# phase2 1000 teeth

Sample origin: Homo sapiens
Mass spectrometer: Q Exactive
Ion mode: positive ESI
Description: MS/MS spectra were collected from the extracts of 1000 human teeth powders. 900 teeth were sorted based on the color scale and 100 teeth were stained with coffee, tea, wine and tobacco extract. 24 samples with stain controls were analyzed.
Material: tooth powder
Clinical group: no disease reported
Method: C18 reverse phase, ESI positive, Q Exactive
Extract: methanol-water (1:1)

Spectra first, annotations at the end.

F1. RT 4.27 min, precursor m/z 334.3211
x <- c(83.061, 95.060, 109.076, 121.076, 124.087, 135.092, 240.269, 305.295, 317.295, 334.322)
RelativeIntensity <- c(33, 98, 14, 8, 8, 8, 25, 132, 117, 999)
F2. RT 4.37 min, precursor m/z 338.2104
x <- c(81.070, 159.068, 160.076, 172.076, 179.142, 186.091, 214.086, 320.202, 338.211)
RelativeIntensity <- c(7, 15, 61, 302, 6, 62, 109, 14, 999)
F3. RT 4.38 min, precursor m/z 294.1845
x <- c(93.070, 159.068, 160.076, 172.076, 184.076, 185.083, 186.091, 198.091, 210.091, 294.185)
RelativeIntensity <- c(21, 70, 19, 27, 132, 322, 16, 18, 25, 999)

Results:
F1 (334.3211): Ion formula C21H40N3+; adduct and structure open. Confidence 0.98.
Fragment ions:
  m/z 334.322 precursor
  m/z 317.295 C21H37N2+ loss of NH3
  m/z 305.295 C20H37N2+ loss of CH3N
  m/z 240.269 C16H34N+ loss of C5H6N2
  m/z 135.092 C8H11N2+ loss of C13H29N
  m/z 124.087 C6H10N3+
  m/z 121.076 C7H9N2+
  m/z 109.076 C6H9N2+
  m/z 95.060 C5H7N2+
  m/z 83.061 C4H7N2+
F2 (338.2104): Likely formula C22H27NO2 ([M+H]+, ion C22H28NO2+). Class: Quinolines and derivatives.
Fragment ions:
  m/z 338.211 precursor
  m/z 320.202 C22H26NO+ loss of H2O
  m/z 214.086 C13H12NO2+ loss of C9H16
  m/z 186.091 C12H12NO+ loss of C10H16O
  m/z 172.076 C11H10NO+ loss of C11H18O
  m/z 160.076 C10H10NO+ loss of C12H18O
Structure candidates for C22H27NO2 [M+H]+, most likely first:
  CCCCCC=CC=CC(=O)CCCc1cc(=O)c2ccccc2[nH]1 (in silico) 0.24
  not listed 0.76
F3 (294.1845): Formula C20H23NO ([M+H]+), rings plus double bonds: 10. No structure assigned.
Fragment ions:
  m/z 294.185 precursor
  m/z 210.091 C14H12NO+ loss of C6H12
  m/z 198.091 C13H12NO+ loss of C7H12
  m/z 186.091 C12H12NO+ loss of C8H12
  m/z 185.083 C12H11NO+•
  m/z 184.076 C12H10NO+ loss of C8H14
  m/z 172.076 C11H10NO+ loss of C9H14
  m/z 160.076 C10H10NO+ loss of C10H14
  m/z 159.068 C10H9NO+•
  m/z 93.070 C7H9+
